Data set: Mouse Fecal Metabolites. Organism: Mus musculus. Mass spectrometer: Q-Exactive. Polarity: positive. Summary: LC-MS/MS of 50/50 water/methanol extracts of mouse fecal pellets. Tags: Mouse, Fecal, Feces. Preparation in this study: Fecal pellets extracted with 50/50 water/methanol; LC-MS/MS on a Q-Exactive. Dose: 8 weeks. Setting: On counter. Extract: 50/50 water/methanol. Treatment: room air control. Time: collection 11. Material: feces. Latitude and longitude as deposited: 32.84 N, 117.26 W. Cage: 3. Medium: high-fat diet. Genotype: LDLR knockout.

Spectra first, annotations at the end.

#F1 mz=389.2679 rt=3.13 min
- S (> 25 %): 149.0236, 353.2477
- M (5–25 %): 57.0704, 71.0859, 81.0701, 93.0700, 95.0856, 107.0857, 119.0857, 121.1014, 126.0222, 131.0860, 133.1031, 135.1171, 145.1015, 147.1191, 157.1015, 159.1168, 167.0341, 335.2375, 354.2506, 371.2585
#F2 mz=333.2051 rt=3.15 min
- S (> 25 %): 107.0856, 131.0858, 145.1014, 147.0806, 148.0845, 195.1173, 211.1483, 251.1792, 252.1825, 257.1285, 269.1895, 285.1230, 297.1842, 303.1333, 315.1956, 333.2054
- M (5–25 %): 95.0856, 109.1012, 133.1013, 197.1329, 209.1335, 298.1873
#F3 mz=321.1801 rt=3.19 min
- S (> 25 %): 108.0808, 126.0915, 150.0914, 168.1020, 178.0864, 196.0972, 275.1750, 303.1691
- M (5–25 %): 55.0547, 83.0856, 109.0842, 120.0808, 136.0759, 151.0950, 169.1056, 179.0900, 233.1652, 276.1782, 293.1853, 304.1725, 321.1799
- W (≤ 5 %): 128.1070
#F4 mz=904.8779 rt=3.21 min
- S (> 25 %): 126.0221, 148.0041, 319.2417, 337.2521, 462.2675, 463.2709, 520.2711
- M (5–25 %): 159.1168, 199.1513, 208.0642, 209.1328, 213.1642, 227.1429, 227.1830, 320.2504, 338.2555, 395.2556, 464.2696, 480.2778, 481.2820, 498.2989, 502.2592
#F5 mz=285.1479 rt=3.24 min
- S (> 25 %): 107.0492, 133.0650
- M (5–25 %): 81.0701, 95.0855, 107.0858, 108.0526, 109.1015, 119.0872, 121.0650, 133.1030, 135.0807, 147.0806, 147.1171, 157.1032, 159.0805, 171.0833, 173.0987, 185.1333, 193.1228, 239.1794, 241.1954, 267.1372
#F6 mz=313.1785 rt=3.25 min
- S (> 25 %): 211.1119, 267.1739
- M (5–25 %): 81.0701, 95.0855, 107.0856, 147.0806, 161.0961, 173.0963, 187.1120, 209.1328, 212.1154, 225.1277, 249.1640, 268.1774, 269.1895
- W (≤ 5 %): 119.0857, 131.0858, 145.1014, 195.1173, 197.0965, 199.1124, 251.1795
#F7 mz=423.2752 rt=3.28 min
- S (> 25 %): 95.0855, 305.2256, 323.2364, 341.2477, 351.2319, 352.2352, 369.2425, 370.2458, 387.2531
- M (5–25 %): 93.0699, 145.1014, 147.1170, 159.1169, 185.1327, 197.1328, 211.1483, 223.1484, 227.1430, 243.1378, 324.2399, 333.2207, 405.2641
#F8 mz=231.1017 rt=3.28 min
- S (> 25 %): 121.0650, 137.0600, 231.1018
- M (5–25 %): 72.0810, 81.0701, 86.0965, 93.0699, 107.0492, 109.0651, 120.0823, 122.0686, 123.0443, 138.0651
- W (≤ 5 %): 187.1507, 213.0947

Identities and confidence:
F1 (389.2679): Ion formula C24H37O4+; adduct and structure open.
Annotated peaks: 371.2585 C24H35O3+ (loss of H2O); 353.2477 C24H33O2+ (loss of 2 H2O); 335.2375 C24H31O+ (loss of 3 H2O); 167.0341 C8H7O4+; 159.1168 C12H15+; 157.1015 C12H13+; 149.0236 C8H5O3+; 145.1015 C11H13+; 135.1171 C10H15+; 131.0860 C10H11+; 121.1014 C9H13+; 119.0857 C9H11+; 107.0857 C8H11+; 95.0856 C7H11+; 93.0700 C7H9+; 81.0701 C6H9+; 71.0859 C5H11+; 57.0704 C4H9+
F2 (333.2051): Ion formula C20H29O4+; adduct and structure open.
Annotated peaks: 333.2054 C20H29O4+ (precursor); 315.1956 C20H27O3+ (loss of H2O); 297.1842 C20H25O2+ (loss of 2 H2O); 269.1895 C19H25O+ (loss of CH2O2 + H2O); 251.1792 C19H23+ (loss of CH6O4); 211.1483 C16H19+ (loss of C4H10O4); 197.1329 C15H17+ (loss of C5H12O4); 147.0806 C10H11O+ (loss of C10H18O3); 145.1014 C11H13+ (loss of C9H16O4); 133.1013 C10H13+; 131.0858 C10H11+; 109.1012 C8H13+; 107.0856 C8H11+; 95.0856 C7H11+
F3 (321.1801): Ion C17H25N2O4+, likely [M+H]+ of C17H24N2O4; structure open.
Annotated peaks: 321.1799 C17H25N2O4+ (precursor); 303.1691 C17H23N2O3+ (loss of H2O); 293.1853 C16H25N2O3+ (loss of CO); 275.1750 C16H23N2O2+ (loss of CH2O2); 233.1652 C14H21N2O+ (loss of C3H4O3); 196.0972 C10H14NO3+ (loss of C7H11NO); 178.0864 C10H12NO2+ (loss of C7H13NO2); 168.1020 C9H14NO2+ (loss of C8H11NO2); 150.0914 C9H12NO+ (loss of C8H13NO3); 136.0759 C8H10NO+ (loss of C9H15NO3); 128.1070 C7H14NO+ (loss of C10H11NO3); 126.0915 C7H12NO+ (loss of C10H13NO3); 120.0808 C8H10N+; 108.0808 C7H10N+; 83.0856 C6H11+; 55.0547 C4H7+
F4 (904.8779): No confident match or formula.
F5 (285.1479): Ion formula C18H21O3+; adduct and structure open.
Annotated peaks: 267.1372 C18H19O2+ (loss of H2O); 193.1228 C12H17O2+ (loss of C6H4O); 185.1333 C14H17+ (loss of C4H4O3); 159.0805 C11H11O+ (loss of C7H10O2); 147.1171 C11H15+ (loss of C7H6O3); 147.0806 C10H11O+ (loss of C8H10O2); 135.0807 C9H11O+ (loss of C9H10O2); 133.0650 C9H9O+ (loss of C9H12O2); 121.0650 C8H9O+ (loss of C10H12O2); 109.1015 C8H13+ (loss of C10H8O3); 107.0858 C8H11+ (loss of C10H10O3); 107.0492 C7H7O+ (loss of C11H14O2); 95.0855 C7H11+ (loss of C11H10O3); 81.0701 C6H9+
F6 (313.1785): Ion formula C20H25O3+; adduct and structure open.
Annotated peaks: 269.1895 C19H25O+ (loss of CO2); 267.1739 C19H23O+ (loss of CH2O2); 251.1795 C19H23+ (loss of CH2O3); 249.1640 C19H21+ (loss of CH2O2 + H2O); 225.1277 C16H17O+ (loss of C4H8O2); 211.1119 C15H15O+ (loss of C5H10O2); 209.1328 C16H17+ (loss of C4H8O3); 199.1124 C14H15O+ (loss of C6H10O2); 197.0965 C14H13O+ (loss of C6H12O2); 195.1173 C15H15+ (loss of C5H10O3); 187.1120 C13H15O+ (loss of C7H10O2); 173.0963 C12H13O+ (loss of C8H12O2); 161.0961 C11H13O+ (loss of C9H12O2); 147.0806 C10H11O+ (loss of C10H14O2); 145.1014 C11H13+ (loss of C9H12O3); 131.0858 C10H11+ (loss of C10H14O3); 119.0857 C9H11+ (loss of C11H14O3); 107.0856 C8H11+; 95.0855 C7H11+; 81.0701 C6H9+
F7 (423.2752): Ion C24H39O6+, likely [M+H]+ of C24H38O6; structure open.
Annotated peaks: 405.2641 C24H37O5+ (loss of H2O); 387.2531 C24H35O4+ (loss of 2 H2O); 369.2425 C24H33O3+ (loss of 3 H2O); 351.2319 C24H31O2+ (loss of H8O4); 341.2477 C23H33O2+ (loss of CH6O4); 333.2207 C24H29O+ (loss of H10O5); 323.2364 C23H31O+ (loss of CH8O5); 305.2256 C23H29+ (loss of CH10O6); 227.1430 C16H19O+ (loss of C8H20O5); 223.1484 C17H19+; 211.1483 C16H19+; 197.1328 C15H17+; 185.1327 C14H17+; 159.1169 C12H15+; 147.1170 C11H15+; 145.1014 C11H13+; 95.0855 C7H11+; 93.0699 C7H9+
Ranked candidates for C24H38O6 [M+H]+: CC(CCC(=O)O)C1CCC2C3C(=O)C(O)C4CC(O)CCC4(C)C3CC(O)C12C (0.09); CC(CCC(=O)O)C1CCC2C3C(O)CC4CC(O)CCC4(C)C3C(=O)C(O)C12C (0.08); other (0.83)
F8 (231.1017): C14H14O3, [M+H]+: Dihydroresveratrol or an isomer (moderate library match). Oc1ccc(CCc2cc(O)cc(O)c2)cc1.
Annotated peaks: 231.1018 C14H15O3+ (precursor); 137.0600 C8H9O2+ (loss of C6H6O); 121.0650 C8H9O+ (loss of C6H6O2); 107.0492 C7H7O+ (loss of C7H8O2)
